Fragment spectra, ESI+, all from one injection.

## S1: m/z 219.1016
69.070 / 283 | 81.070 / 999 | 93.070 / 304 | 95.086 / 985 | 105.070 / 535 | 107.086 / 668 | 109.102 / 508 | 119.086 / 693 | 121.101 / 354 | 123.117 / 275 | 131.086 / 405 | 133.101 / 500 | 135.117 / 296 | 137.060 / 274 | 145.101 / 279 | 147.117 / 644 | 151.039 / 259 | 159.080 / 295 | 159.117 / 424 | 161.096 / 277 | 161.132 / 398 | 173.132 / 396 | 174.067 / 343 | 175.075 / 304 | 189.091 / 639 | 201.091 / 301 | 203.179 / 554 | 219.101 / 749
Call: Fragments: 119.086 C9H11+, 107.086 C8H11+, 95.086 C7H11+, 81.070 C6H9+. Ion C13H15O3+, likely [M+H]+ of C13H14O3; structure open. Elutes at 339 s.

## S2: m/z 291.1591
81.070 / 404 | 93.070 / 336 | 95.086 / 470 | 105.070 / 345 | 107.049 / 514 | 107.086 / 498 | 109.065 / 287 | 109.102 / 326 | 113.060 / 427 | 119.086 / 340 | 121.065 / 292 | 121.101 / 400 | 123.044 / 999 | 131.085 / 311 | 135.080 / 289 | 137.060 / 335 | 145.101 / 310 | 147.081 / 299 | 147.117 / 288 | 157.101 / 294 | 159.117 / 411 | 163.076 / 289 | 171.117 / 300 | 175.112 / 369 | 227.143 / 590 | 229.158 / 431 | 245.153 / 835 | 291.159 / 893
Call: Assigned ions: 245.153 C16H21O2+, 227.143 C16H19O+, 123.044 C7H7O2+, 107.086 C8H11+, 107.049 C7H7O+, 95.086 C7H11+. Composition C17H23O4+; not identified further. Elutes at 341 s.

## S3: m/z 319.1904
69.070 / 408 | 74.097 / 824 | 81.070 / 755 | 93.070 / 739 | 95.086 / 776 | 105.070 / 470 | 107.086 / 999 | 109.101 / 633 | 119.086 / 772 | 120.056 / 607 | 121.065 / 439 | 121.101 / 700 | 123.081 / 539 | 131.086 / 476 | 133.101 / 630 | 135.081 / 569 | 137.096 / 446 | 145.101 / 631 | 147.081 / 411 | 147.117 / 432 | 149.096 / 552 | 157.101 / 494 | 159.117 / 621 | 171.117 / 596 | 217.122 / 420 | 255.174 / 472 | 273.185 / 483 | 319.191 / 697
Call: Peaks explained: 119.086 C9H11+, 107.086 C8H11+, 95.086 C7H11+, 81.070 C6H9+. Composition C19H27O4+; not identified further. Elutes at 338 s.

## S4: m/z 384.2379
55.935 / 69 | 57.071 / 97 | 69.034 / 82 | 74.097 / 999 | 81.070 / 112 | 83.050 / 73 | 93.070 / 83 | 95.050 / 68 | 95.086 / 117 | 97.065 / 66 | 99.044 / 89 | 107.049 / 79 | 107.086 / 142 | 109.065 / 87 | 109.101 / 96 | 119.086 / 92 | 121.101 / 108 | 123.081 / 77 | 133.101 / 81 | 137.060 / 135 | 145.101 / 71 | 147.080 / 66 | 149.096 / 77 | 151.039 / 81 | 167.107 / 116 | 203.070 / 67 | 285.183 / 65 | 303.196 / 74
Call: Composition C20H34NO6+; not identified further. Elutes at 340 s.

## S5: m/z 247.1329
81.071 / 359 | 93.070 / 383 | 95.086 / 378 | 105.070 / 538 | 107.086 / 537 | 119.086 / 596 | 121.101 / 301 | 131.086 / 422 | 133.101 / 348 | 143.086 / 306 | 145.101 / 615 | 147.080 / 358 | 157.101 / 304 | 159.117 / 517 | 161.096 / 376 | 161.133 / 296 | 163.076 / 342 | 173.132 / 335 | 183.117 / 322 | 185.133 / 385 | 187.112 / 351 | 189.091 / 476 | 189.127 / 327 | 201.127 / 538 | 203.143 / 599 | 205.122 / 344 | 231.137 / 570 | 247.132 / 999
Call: No annotation. Elutes at 337 s.

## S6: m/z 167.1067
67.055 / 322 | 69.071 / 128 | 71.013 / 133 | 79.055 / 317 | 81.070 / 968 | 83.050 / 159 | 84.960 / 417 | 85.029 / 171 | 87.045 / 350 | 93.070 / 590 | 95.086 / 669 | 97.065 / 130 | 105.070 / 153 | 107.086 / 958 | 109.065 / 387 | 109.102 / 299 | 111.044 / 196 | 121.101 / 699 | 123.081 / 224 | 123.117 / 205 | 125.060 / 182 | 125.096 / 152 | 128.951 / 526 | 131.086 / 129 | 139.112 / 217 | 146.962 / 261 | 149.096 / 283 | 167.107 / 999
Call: Assigned ions: 107.086 C8H11+, 95.086 C7H11+, 81.070 C6H9+. Composition C10H15O2+; not identified further. Elutes at 338 s.

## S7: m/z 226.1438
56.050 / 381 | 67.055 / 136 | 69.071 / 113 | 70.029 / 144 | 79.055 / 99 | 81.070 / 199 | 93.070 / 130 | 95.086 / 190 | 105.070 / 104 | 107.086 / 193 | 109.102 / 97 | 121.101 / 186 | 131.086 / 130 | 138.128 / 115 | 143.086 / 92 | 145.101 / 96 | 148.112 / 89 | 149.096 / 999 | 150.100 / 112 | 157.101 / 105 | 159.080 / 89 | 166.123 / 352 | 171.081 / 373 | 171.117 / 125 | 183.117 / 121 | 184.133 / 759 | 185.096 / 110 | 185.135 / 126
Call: Main product ions: 184.133 C10H18NO2+, 166.123 C10H16NO+, 81.070 C6H9+, 56.050 C3H6N+. Composition C12H20NO3+; not identified further. Elutes at 338 s.

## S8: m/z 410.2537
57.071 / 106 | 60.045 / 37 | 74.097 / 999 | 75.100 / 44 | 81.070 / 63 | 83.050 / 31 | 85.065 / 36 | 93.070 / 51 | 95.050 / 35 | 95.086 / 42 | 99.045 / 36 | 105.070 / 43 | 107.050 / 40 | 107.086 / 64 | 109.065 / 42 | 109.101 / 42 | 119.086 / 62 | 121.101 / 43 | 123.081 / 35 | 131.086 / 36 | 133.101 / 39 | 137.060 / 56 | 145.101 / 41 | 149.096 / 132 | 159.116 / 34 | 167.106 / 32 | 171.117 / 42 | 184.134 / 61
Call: Fragment formulas: 184.134 C10H18NO2+, 137.060 C8H9O2+, 119.086 C9H11+, 107.086 C8H11+, 81.070 C6H9+, 57.071 C4H9+. Composition C22H36NO6+; not identified further. Elutes at 339 s.

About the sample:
Source given for the study: environmental samples
Instrument: Q Exactive HF
Preparation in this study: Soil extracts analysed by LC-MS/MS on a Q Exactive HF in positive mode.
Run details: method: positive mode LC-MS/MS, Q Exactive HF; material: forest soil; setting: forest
Data set: Tuebingen Forest Soil Meta-Metabolome
